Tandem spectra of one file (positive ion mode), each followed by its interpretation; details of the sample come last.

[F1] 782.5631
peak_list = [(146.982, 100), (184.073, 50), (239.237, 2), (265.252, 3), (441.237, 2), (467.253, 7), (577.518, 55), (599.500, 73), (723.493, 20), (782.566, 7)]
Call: [M+Na]+ of PC 34:1, C42H82NO8P. Confidence 0.97. Eluted at 20.4 min.
Peak assignments: 146.982: C2H5NaO4P+; 467.253: C23H41NaO6P+; 723.493: C39H73NaO8P+ (loss of C3H9N); 782.566: precursor

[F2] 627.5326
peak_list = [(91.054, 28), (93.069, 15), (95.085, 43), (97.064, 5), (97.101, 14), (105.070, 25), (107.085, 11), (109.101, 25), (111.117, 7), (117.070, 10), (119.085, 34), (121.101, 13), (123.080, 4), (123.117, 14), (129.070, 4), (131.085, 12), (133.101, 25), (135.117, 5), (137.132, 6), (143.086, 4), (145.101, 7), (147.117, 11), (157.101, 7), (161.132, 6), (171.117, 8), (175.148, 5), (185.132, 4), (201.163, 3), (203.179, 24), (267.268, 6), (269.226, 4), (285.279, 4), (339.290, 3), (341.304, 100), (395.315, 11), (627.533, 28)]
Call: Ion C41H71O4+, likely [M+H-H2O]+ of C41H72O5; structure open. Likely class: Glycerolipids. Confidence 0.95. Eluted at 21.0 min.
Peak assignments: 91.054: C7H7+; 93.069: C7H9+; 95.085: C7H11+; 97.064: C6H9O+; 97.101: C7H13+; 105.070: C8H9+; 107.085: C8H11+; 109.101: C8H13+; 111.117: C8H15+; 117.070: C9H9+; 119.085: C9H11+; 121.101: C9H13+; 123.080: C8H11O+; 123.117: C9H15+; 129.070: C10H9+; 131.085: C10H11+; 133.101: C10H13+; 135.117: C10H15+; 137.132: C10H17+; 143.086: C11H11+; 145.101: C11H13+; 147.117: C11H15+; 157.101: C12H13+; 161.132: C12H17+; 171.117: C13H15+; 175.148: C13H19+; 203.179: C15H23+; 267.268: C18H35O+; 269.226: C20H29+; 285.279: C18H37O2+; 341.304: C21H41O3+; 395.315: C24H43O4+; 627.533: precursor

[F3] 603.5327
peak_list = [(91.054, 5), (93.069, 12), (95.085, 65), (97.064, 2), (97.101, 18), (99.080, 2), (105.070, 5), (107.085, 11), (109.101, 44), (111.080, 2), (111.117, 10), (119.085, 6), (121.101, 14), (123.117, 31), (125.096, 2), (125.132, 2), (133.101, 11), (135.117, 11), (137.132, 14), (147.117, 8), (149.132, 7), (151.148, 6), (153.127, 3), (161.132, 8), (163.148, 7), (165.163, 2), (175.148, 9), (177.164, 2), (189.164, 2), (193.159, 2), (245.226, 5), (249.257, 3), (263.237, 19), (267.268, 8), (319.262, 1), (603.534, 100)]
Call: Ion formula C39H71O4+; adduct and structure open. Likely class: Glycerolipids. Confidence 1.00. Eluted at 21.2 min.
Peak assignments: 91.054: C7H7+; 93.069: C7H9+; 95.085: C7H11+; 97.101: C7H13+; 105.070: C8H9+; 107.085: C8H11+; 109.101: C8H13+; 111.117: C8H15+; 119.085: C9H11+; 121.101: C9H13+; 123.117: C9H15+; 133.101: C10H13+; 135.117: C10H15+; 137.132: C10H17+; 147.117: C11H15+; 149.132: C11H17+; 151.148: C11H19+; 153.127: C10H17O+; 161.132: C12H17+; 163.148: C12H19+; 175.148: C13H19+; 245.226: C18H29+; 249.257: C18H33+; 263.237: C18H31O+; 267.268: C18H35O+; 603.534: precursor

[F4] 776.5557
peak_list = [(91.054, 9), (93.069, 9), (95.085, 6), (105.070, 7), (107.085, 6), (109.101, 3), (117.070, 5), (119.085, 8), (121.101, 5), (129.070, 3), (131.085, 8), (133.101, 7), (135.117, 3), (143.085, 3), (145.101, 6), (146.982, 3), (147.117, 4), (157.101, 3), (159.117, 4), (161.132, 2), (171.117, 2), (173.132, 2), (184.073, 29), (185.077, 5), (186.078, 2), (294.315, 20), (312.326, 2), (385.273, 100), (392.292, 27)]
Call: Ion formula C45H79NO7P+; adduct and structure open. Likely class: Glycerophospholipids. Confidence 1.00. Eluted at 21.4 min.
Peak assignments: 91.054: C7H7+; 93.069: C7H9+; 95.085: C7H11+; 105.070: C8H9+; 107.085: C8H11+; 117.070: C9H9+; 119.085: C9H11+; 121.101: C9H13+; 131.085: C10H11+; 133.101: C10H13+; 145.101: C11H13+; 147.117: C11H15+; 159.117: C12H15+; 184.073: C5H15NO4P+; 294.315: C20H40N+; 385.273: C25H37O3+; 392.292: C20H43NO4P+

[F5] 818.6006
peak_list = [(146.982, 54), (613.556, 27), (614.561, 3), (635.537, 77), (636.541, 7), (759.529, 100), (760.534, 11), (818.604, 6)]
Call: Ion C46H86NNaO7P+, likely [M+Na]+ of C46H86NO7P; structure open. Likely class: Glycerophospholipids. Confidence 0.99. Eluted at 21.6 min.
Peak assignments: 146.982: C2H5NaO4P+; 613.556: C41H73O3+; 759.529: C43H77NaO7P+ (loss of C3H9N); 818.604: precursor

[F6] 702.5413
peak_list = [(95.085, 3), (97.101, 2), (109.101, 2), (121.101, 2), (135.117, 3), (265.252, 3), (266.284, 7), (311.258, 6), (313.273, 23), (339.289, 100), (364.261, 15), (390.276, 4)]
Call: Ion C39H77NO7P+, likely [M+H]+ of C39H76NO7P; structure open. Likely class: Glycerophospholipids. Confidence 0.99. Eluted at 21.7 min.
Peak assignments: 266.284: C18H36N+; 311.258: C19H35O3+; 313.273: C19H37O3+; 339.289: C21H39O3+; 364.261: C18H39NO4P+

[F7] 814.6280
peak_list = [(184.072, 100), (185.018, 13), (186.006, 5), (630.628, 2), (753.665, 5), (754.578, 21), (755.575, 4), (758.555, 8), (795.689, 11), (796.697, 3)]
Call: Level 3: PC 38:2 | C46H88NO8P | [M+H]+. Sum composition; the individual chains are not resolved. Eluted at 22.0 min.
Peak assignments: 184.072: C5H15NO4P+

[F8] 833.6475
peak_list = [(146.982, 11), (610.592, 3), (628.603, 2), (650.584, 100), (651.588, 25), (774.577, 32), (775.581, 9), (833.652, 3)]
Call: Ion C47H91N2NaO6P+, likely [M+Na]+ of C47H91N2O6P; structure open. Likely class: Sphingolipids. Confidence 1.00. Eluted at 22.1 min.
Peak assignments: 146.982: C2H5NaO4P+; 774.577: C44H82NNaO6P+ (loss of C3H9N); 833.652: precursor

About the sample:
Mass spectrometer: LTQ Velos ETD
Method: LC-MS/MS lipidomics positive mode
Run type: pooled QC
Study: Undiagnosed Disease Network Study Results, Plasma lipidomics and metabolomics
